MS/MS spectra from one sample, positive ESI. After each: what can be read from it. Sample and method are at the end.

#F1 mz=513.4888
81.0701 / 69 (C6H9+)
83.0858 / 44 (C6H11+)
85.1009 / 68 (C6H13+)
95.0853 / 194 (C7H11+)
97.1015 / 48 (C7H13+)
99.1174 / 32
103.0759 / 33
109.1014 / 91 (C8H13+)
111.1179 / 27
123.1172 / 56 (C9H15+)
137.1345 / 38
221.2258 / 41
239.2377 / 490 (C16H31O+)
240.2428 / 91
257.2485 / 999 (C16H33O2+)
258.2524 / 207
259.2580 / 29
275.2600 / 206 (C16H35O3+)
276.2609 / 34
-> Ion formula C32H65O4+; adduct and structure open. Class: Fatty Acyls. It comes off at 8.9 min.

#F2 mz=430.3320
120.0813 / 999 (C8H10N+)
121.0848 / 155
149.0587 / 41
166.0870 / 428 (C9H12NO2+)
-> Ion C27H44NO3+, likely [M+H]+ of C27H43NO3; structure open. Class: Carboxylic acids and derivatives. It comes off at 9.0 min.

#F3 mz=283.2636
81.0716 / 150
83.0495 / 176 (C5H7O+)
83.0862 / 430 (C6H11+)
88.0753 / 267
93.0721 / 329
95.0864 / 585 (C7H11+)
97.0653 / 284 (C6H9O+)
97.1013 / 553 (C7H13+)
107.0866 / 524 (C8H11+)
109.1016 / 454 (C8H13+)
111.0817 / 206 (C7H11O+)
121.1013 / 595 (C9H13+)
135.1172 / 999 (C10H15+)
136.1229 / 162
139.1098 / 336
144.1381 / 194
149.1332 / 436 (C11H17+)
153.1266 / 224
163.1481 / 236
177.1671 / 172
191.1776 / 151
247.2424 / 299 (C18H31+)
-> Ion formula C18H35O2+; adduct and structure open. It comes off at 9.0 min.

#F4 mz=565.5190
95.0861 / 101 (C7H11+)
97.1019 / 105 (C7H13+)
109.1018 / 118 (C8H13+)
111.1171 / 87 (C8H15+)
121.1018 / 158 (C9H13+)
125.0964 / 90 (C8H13O+)
135.1173 / 238 (C10H15+)
139.1118 / 109 (C9H15O+)
149.1328 / 220 (C11H17+)
153.1278 / 121 (C10H17O+)
163.1487 / 114 (C12H19+)
167.1432 / 90 (C11H19O+)
191.1797 / 80 (C14H23+)
247.2428 / 452 (C18H31+)
248.2467 / 92
265.2532 / 999 (C18H33O+)
266.2566 / 204
282.2792 / 131
283.2649 / 129 (C18H35O2+)
284.2952 / 322
310.3111 / 118
529.4992 / 119 (C36H65O2+)
-> Ion formula C36H69O4+; adduct and structure open. Class: Fatty Acyls. It comes off at 9.0 min.

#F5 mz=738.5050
135.1149 / 60
149.1292 / 54
184.0750 / 999 (C5H15NO4P+)
306.2751 / 72
381.2989 / 59
597.4904 / 299 (C39H65O4+)
598.4938 / 110
603.5322 / 63
-> Ion formula C41H73NO8P+; adduct and structure open. Class: Glycerophospholipids. It comes off at 9.2 min.

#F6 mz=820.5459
86.0970 / 39
146.9803 / 49
184.0728 / 999 (C9H12O4+•)
185.0815 / 94 (C9H13O4+)
204.0883 / 59 (C8H14NO5+)
632.5666 / 56 (C40H74NO4+)
637.4803 / 342
638.4838 / 179
639.4878 / 46
761.4744 / 252 (C41H71NaO9P+)
762.4814 / 69
817.5714 / 41
818.5875 / 56
820.5427 / 266 (C44H80NNaO9P+ (precursor))
-> Ion formula C44H80NNaO9P+; adduct and structure open. Class: Glycerophospholipids. It comes off at 9.3 min.

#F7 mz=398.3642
85.1018 / 70 (C6H13+)
86.0975 / 999 (C5H12N+)
95.0862 / 77 (C7H11+)
109.1009 / 81 (C8H13+)
111.1218 / 63
132.1033 / 670 (C6H14NO2+)
157.1020 / 51
-> C24H47NO3, [M+H]+, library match (level 2). SMILES CCCCCCCCCCCCCCCCCC(=O)NC(CC(C)C)C(=O)O Chain, branch and double-bond positions are not determined. It comes off at 9.4 min.

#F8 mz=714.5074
93.0707 / 53 (C7H9+)
121.1035 / 38
135.1191 / 51
138.0569 / 66
161.1328 / 61 (C12H17+)
163.1449 / 46
184.0762 / 236 (C12H10NO+)
204.0857 / 104
236.2388 / 112 (C16H30N+)
239.2359 / 37
243.2138 / 37
261.2230 / 100 (C18H29O+)
317.2486 / 58 (C21H33O2+)
318.2574 / 47
573.4893 / 999 (C37H65O4+)
574.4895 / 365
575.4937 / 80
577.5170 / 54
-> Ion formula C39H73NO8P+; adduct and structure open. Class: Glycerophospholipids. It comes off at 9.5 min.

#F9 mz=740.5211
184.0740 / 999 (C5H15NO4P+)
185.0780 / 22
265.2514 / 28
308.2959 / 27
317.2518 / 43
339.2927 / 33
599.5048 / 268 (C39H67O4+)
600.5075 / 116
603.5317 / 105
604.5376 / 33
-> Ion formula C41H75NO8P+; adduct and structure open. Class: Glycerophospholipids. It comes off at 9.6 min.

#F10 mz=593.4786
95.0866 / 23
121.1017 / 102 (C9H13+)
135.1181 / 72 (C10H15+)
145.0987 / 22
147.1143 / 29
149.1304 / 56
151.1112 / 26
159.1183 / 37
161.1346 / 38
163.1109 / 28
165.1279 / 27
175.1490 / 22
177.1298 / 20
181.1275 / 25
195.1388 / 27
241.1946 / 29
259.2040 / 115
277.2170 / 999 (C18H29O2+)
278.2210 / 215
295.2281 / 220 (C18H31O3+)
296.2309 / 31
-> Ion formula C36H65O6+; adduct and structure open. It comes off at 9.9 min.
Chance of each structure for C36H64O6 [M+H]+: CCCCCCCCC=CCCCCCCC(OC(=O)CCCCCCCC=CCCCCCCCC(=O)O)C(=O)O 0.12; other 0.88

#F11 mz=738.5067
121.1009 / 34
135.1189 / 21
149.1331 / 22
161.1338 / 21
184.0755 / 30
261.2220 / 31
263.2373 / 49 (C18H31O+)
304.2640 / 33
306.2800 / 48 (C20H36NO+)
317.2489 / 24
335.2606 / 24
337.2741 / 33
597.4882 / 999
598.4922 / 436
599.4948 / 94
601.5180 / 102
602.5275 / 21
-> [M+H]+ of PE 36:5, C41H72NO8P (rule-based lipid annotation). Only the total of carbons and double bonds is known. It comes off at 10.2 min.

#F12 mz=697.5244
146.9837 / 233
184.0729 / 215
190.9038 / 105
514.4600 / 925 (C32H61NNaO2+)
515.4622 / 385
516.4669 / 75
638.4517 / 999 (C34H66NNaO6P+)
639.4613 / 316
640.4551 / 81
697.5256 / 453 (C37H75N2NaO6P+ (precursor))
-> Ion C37H75N2NaO6P+, likely [M+Na]+ of C37H75N2O6P; structure open. Class: Sphingolipids. It comes off at 10.3 min.

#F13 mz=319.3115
108.0685 / 44 (C6H8N2+•)
109.0765 / 184 (C6H9N2+)
110.0806 / 26
121.0775 / 23 (C7H9N2+)
122.0843 / 28 (C7H10N2+•)
135.0926 / 47 (C8H11N2+)
150.1168 / 22 (C9H14N2+•)
304.2844 / 28
319.3116 / 999 (C21H39N2+ (precursor))
-> Ion formula C21H39N2+; adduct and structure open. It comes off at 10.4 min.

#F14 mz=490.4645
206.1911 / 999 (C14H24N+)
207.1943 / 186
224.2024 / 34
234.2222 / 123 (C16H28N+)
-> Ion formula C32H60NO2+; adduct and structure open. Class: Fatty Acyls. It comes off at 10.5 min.

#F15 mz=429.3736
95.0863 / 30
135.0805 / 39
137.0975 / 48 (C9H13O+)
139.0755 / 33
149.0969 / 133 (C10H13O+)
151.0748 / 43
159.1166 / 31
163.1124 / 160 (C11H15O+)
165.0916 / 999 (C10H13O2+)
166.0960 / 97
167.0726 / 28
173.1317 / 33
175.1132 / 44 (C12H15O+)
177.0920 / 214 (C11H13O2+)
187.1120 / 41 (C13H15O+)
191.1074 / 190 (C12H15O2+)
201.1257 / 39
203.1077 / 28
205.1236 / 166 (C13H17O2+)
219.1389 / 103 (C14H19O2+)
233.1546 / 51 (C15H21O2+)
429.3743 / 126 (C29H49O2+ (precursor))
-> Ion formula C29H49O2+; adduct and structure open. Class: Prenol lipids. It comes off at 10.7 min.

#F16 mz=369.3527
95.0867 / 316 (C7H11+)
105.0704 / 136 (C8H9+)
107.0866 / 194 (C8H11+)
109.1017 / 432 (C8H13+)
119.0859 / 270 (C9H11+)
121.1017 / 117 (C9H13+)
123.1178 / 136 (C9H15+)
133.1009 / 322 (C10H13+)
135.1173 / 308 (C10H15+)
147.1174 / 999 (C11H15+)
148.1225 / 115
149.1317 / 225
159.1181 / 132 (C12H15+)
161.1334 / 759 (C12H17+)
162.1365 / 113
175.1500 / 295 (C13H19+)
189.1650 / 108 (C14H21+)
201.1657 / 176 (C15H21+)
215.1809 / 219 (C16H23+)
217.1954 / 110 (C16H25+)
243.2119 / 130 (C18H27+)
369.3536 / 584 (C27H45+ (precursor))
-> Ion formula C27H45+; adduct and structure open. Class: Steroids and steroid derivatives. It comes off at 11.0 min.

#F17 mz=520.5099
82.0647 / 30
196.2075 / 74 (C13H26N+)
208.2073 / 811 (C14H26N+)
209.2103 / 134
224.2375 / 112 (C15H30N+)
225.2417 / 21
226.2178 / 139 (C14H28NO+)
227.2201 / 21
236.2380 / 999 (C16H30N+)
237.2422 / 164
254.2488 / 179 (C16H32NO+)
255.2514 / 28
284.2975 / 24
520.5071 / 27 (C34H66NO2+ (precursor))
-> Ion formula C34H66NO2+; adduct and structure open. Class: Sphingolipids. It comes off at 11.4 min.

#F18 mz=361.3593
122.0842 / 17
123.0923 / 229 (C7H11N2+)
124.0949 / 17
135.0938 / 9
136.0974 / 9
149.1072 / 13 (C9H13N2+)
346.3361 / 27 (C23H42N2+•)
347.3398 / 6
361.3589 / 999 (C24H45N2+ (precursor))
-> Ion C24H45N2+, likely [M]+ of C24H45N2; structure open. It comes off at 11.5 min.
Chance of each structure for C24H45N2 [M]+: CCCCCCCCCCCCCCCCC[n+]1ccc(N(C)C)cc1 (in silico) 0.20; other 0.80

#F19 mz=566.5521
208.2069 / 111 (C14H26N+)
209.2084 / 22
224.2390 / 110 (C15H30N+)
225.2398 / 28
236.2381 / 999 (C16H30N+)
237.2411 / 162
254.2479 / 170 (C16H32NO+)
255.2558 / 44
264.2696 / 74 (C18H34N+)
282.2795 / 24
312.3295 / 23
548.5406 / 57 (C36H70NO2+)
564.6058 / 21
564.6554 / 28
-> Ion C36H72NO3+, likely [M+H]+ of C36H71NO3; structure open. Class: Sphingolipids. It comes off at 12.1 min.

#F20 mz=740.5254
109.1009 / 47 (C8H13+)
123.1175 / 32
133.1011 / 31
137.1323 / 32
149.1309 / 36
158.9717 / 29
163.1471 / 44
175.1460 / 36
184.0717 / 47
245.2247 / 30
263.2360 / 101
264.2348 / 43 (C17H30NO+)
295.8961 / 72
306.2751 / 74
337.2755 / 80 (C21H37O3+)
599.5035 / 999 (C39H67O4+)
600.5083 / 491
601.5143 / 136
602.5118 / 31
-> Level 3: PE 36:4 | C41H74NO8P | [M+H]+. Sum composition; the individual chains are not resolved. It comes off at 13.0 min.

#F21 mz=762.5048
120.9668 / 386
123.1210 / 21
145.9990 / 37
164.0090 / 999 (C2H8NNaO4P+)
165.0143 / 25
182.0215 / 23
184.0740 / 150
263.2361 / 58 (C16H32NaO+)
439.2229 / 151 (C21H37NaO6P+)
440.2280 / 27
457.2354 / 74
599.5057 / 545
600.5067 / 215
601.5128 / 50
621.4855 / 893 (C39H66NaO4+)
622.4901 / 315
623.4883 / 93
639.4962 / 43
719.4626 / 480 (C39H69NaO8P+)
720.4652 / 248 (C38H68NNaO8P+)
721.4690 / 40
762.5043 / 927 (C41H74NNaO8P+ (precursor))
-> Ion formula C41H74NNaO8P+; adduct and structure open. Class: Glycerophospholipids. It comes off at 13.1 min.

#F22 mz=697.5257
86.0966 / 94 (C5H12N+)
146.9821 / 258 (C2H5NaO4P+)
158.9654 / 24
184.0751 / 39
226.9529 / 90
474.4694 / 42
475.4655 / 25
492.4767 / 42 (C30H63NNaO2+)
493.4866 / 21
512.4438 / 27
514.4609 / 999 (C32H61NNaO2+)
515.4612 / 369
516.4728 / 57
636.4380 / 26
638.4518 / 870 (C34H66NNaO6P+)
639.4561 / 365
640.4611 / 51
697.5256 / 422
-> Ion C37H75N2NaO6P+, likely [M+Na]+ of C37H75N2O6P; structure open. Class: Sphingolipids. It comes off at 13.2 min.

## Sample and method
Source given for the study: food metagenome
Instrument: maXis
Study design: Food and beverage samples from Italy, including plants, insects, dairy and processed foods, were profiled by untargeted LC-MS/MS after ethanol-water extraction. The design is a survey of many food types, with no treatment groups.
Extract: ethanol-water (19:1)
Material: cricket
Method: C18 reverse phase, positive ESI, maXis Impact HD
Project: GFOP - Food - Italy - Italy plate2
Repository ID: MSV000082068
